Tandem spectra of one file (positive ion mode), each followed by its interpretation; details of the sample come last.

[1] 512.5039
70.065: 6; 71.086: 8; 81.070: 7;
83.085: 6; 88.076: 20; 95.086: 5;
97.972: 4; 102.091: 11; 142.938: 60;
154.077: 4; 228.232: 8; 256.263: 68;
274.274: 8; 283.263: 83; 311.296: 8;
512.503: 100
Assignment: Ion formula C32H66NO3+; adduct and structure open. Retention time: 648 s.
Fragment ions: m/z 512.503 C32H66NO3+ (precursor); m/z 283.263 C18H35O2+; m/z 274.274 C16H36NO2+; m/z 256.263 C16H34NO+; m/z 228.232 C14H30NO+; m/z 102.091 C5H12NO+; m/z 95.086 C7H11+; m/z 88.076 C4H10NO+; m/z 83.085 C6H11+; m/z 81.070 C6H9+; m/z 71.086 C5H11+; m/z 70.065 C4H8N+

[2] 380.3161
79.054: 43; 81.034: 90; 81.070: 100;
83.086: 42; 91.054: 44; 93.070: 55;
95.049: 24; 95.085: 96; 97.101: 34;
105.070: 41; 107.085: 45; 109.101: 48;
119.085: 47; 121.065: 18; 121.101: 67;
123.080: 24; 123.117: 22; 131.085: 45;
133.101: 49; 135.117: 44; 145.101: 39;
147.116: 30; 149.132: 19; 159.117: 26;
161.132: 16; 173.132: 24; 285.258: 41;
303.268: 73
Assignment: Ion formula C23H42NO3+; adduct and structure open. Retention time: 650 s.
Fragment ions: m/z 303.268 C21H35O+; m/z 285.258 C21H33+; m/z 173.132 C13H17+; m/z 161.132 C12H17+; m/z 159.117 C12H15+; m/z 149.132 C11H17+; m/z 147.116 C11H15+; m/z 145.101 C11H13+; m/z 131.085 C10H11+; m/z 123.080 C8H11O+; m/z 121.065 C8H9O+; m/z 119.085 C9H11+; m/z 109.101 C8H13+; m/z 107.085 C8H11+; m/z 105.070 C8H9+; m/z 97.101 C7H13+; m/z 95.085 C7H11+; m/z 95.049 C6H7O+; m/z 93.070 C7H9+; m/z 91.054 C7H7+; m/z 83.086 C6H11+; m/z 81.070 C6H9+; m/z 81.034 C5H5O+; m/z 79.054 C6H7+

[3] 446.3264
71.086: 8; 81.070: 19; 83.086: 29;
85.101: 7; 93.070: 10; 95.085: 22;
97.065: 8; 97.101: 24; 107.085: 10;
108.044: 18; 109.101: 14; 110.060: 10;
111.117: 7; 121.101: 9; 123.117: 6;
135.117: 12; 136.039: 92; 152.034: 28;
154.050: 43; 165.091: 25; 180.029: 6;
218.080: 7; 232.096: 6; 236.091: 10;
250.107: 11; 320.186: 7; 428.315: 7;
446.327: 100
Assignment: Ion formula C27H44NO4+; adduct and structure open. Retention time: 651 s.
Fragment ions: m/z 446.327 C27H44NO4+ (precursor); m/z 428.315 C27H42NO3+; m/z 320.186 C18H26NO4+; m/z 250.107 C13H16NO4+; m/z 236.091 C12H14NO4+; m/z 232.096 C13H14NO3+; m/z 218.080 C12H12NO3+; m/z 180.029 C8H6NO4+; m/z 165.091 C10H13O2+; m/z 154.050 C7H8NO3+; m/z 152.034 C7H6NO3+; m/z 136.039 C7H6NO2+; m/z 111.117 C8H15+; m/z 110.060 C6H8NO+; m/z 109.101 C8H13+; m/z 108.044 C6H6NO+; m/z 107.085 C8H11+; m/z 97.101 C7H13+; m/z 97.065 C6H9O+; m/z 95.085 C7H11+; m/z 93.070 C7H9+; m/z 85.101 C6H13+; m/z 83.086 C6H11+; m/z 81.070 C6H9+; m/z 71.086 C5H11+

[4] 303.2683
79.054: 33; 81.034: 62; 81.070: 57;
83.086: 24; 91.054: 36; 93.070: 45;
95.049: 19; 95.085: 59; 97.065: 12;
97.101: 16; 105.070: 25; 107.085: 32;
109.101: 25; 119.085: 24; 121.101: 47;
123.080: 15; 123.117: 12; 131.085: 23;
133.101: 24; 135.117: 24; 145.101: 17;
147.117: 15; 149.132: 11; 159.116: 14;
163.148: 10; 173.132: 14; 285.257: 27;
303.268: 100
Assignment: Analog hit: FA 18:3 | [M+H-H2O]+ | delta +42.0470 | +C3H6. That gives C21H35O+. Suggests C3H6 more (longer chain). The scaffold is a hypothesis. Co-elutes with scan 2, which gives this ion as a fragment: possibly formed in the source. Retention time: 651 s.
Fragment ions: m/z 303.268 C21H35O+ (precursor); m/z 285.257 C21H33+; m/z 173.132 C13H17+; m/z 163.148 C12H19+; m/z 159.116 C12H15+; m/z 149.132 C11H17+; m/z 147.117 C11H15+; m/z 145.101 C11H13+; m/z 131.085 C10H11+; m/z 123.080 C8H11O+; m/z 119.085 C9H11+; m/z 109.101 C8H13+; m/z 107.085 C8H11+; m/z 105.070 C8H9+; m/z 97.101 C7H13+; m/z 97.065 C6H9O+; m/z 95.085 C7H11+; m/z 93.070 C7H9+; m/z 91.054 C7H7+; m/z 83.086 C6H11+; m/z 81.070 C6H9+; m/z 79.054 C6H7+

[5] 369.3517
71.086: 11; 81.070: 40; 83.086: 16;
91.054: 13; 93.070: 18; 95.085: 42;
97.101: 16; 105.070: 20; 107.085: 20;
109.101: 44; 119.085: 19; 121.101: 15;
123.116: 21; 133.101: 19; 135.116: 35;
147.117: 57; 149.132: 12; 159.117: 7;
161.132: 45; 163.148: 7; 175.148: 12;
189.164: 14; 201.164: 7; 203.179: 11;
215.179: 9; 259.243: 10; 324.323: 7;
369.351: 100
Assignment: Ion formula C27H45+; adduct and structure open. Retention time: 652 s.
Fragment ions: m/z 369.351 C27H45+ (precursor); m/z 259.243 C19H31+; m/z 215.179 C16H23+; m/z 203.179 C15H23+; m/z 201.164 C15H21+; m/z 189.164 C14H21+; m/z 175.148 C13H19+; m/z 163.148 C12H19+; m/z 161.132 C12H17+; m/z 159.117 C12H15+; m/z 149.132 C11H17+; m/z 147.117 C11H15+; m/z 119.085 C9H11+; m/z 109.101 C8H13+; m/z 107.085 C8H11+; m/z 105.070 C8H9+; m/z 97.101 C7H13+; m/z 95.085 C7H11+; m/z 93.070 C7H9+; m/z 91.054 C7H7+; m/z 83.086 C6H11+; m/z 81.070 C6H9+; m/z 71.086 C5H11+

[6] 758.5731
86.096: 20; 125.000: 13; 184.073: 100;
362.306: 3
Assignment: Lipid PC 34:2 (C42H80NO8P, [M+H]+); chains and positions are not fixed. Retention time: 653 s.
Fragment ions: m/z 184.073 C5H15NO4P+; m/z 125.000 C2H6O4P+; m/z 86.096 C5H12N+

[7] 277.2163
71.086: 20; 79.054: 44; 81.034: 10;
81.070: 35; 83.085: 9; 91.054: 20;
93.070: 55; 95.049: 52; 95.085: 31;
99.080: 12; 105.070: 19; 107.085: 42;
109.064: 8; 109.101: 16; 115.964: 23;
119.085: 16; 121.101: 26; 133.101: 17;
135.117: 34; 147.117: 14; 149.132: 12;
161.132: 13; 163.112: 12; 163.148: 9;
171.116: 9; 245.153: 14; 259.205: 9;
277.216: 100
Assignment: Ion formula C18H29O2+; adduct and structure open. Retention time: 654 s.
Fragment ions: m/z 277.216 C18H29O2+ (precursor); m/z 259.205 C18H27O+; m/z 163.148 C12H19+; m/z 163.112 C11H15O+; m/z 161.132 C12H17+; m/z 149.132 C11H17+; m/z 147.117 C11H15+; m/z 119.085 C9H11+; m/z 109.101 C8H13+; m/z 109.064 C7H9O+; m/z 107.085 C8H11+; m/z 105.070 C8H9+; m/z 99.080 C6H11O+; m/z 95.085 C7H11+; m/z 95.049 C6H7O+; m/z 93.070 C7H9+; m/z 91.054 C7H7+; m/z 83.085 C6H11+; m/z 81.070 C6H9+; m/z 81.034 C5H5O+; m/z 79.054 C6H7+; m/z 71.086 C5H11+

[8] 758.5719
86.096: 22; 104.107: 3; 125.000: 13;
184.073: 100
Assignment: PC 34:2, C42H80NO8P, [M+H]+; phosphatidylcholine by its class-specific fragments. Sum composition; the individual chains are not resolved. Retention time: 654 s.
Fragment ions: m/z 184.073 C5H15NO4P+; m/z 125.000 C2H6O4P+; m/z 86.096 C5H12N+

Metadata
Listed for the study as a whole: Homo sapiens, Solanum lycopersicum
Mass spectrometer: Q Exactive
Study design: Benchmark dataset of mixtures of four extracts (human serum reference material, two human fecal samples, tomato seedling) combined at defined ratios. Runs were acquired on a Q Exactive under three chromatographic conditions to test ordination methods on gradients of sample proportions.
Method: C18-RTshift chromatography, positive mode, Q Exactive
Group: mixture percent fecal 1_fecal 2_tomato_serum: 40_20_20_20
Material: mixture of extracts
Extract: 70/30 methanol/water, SPE
Title: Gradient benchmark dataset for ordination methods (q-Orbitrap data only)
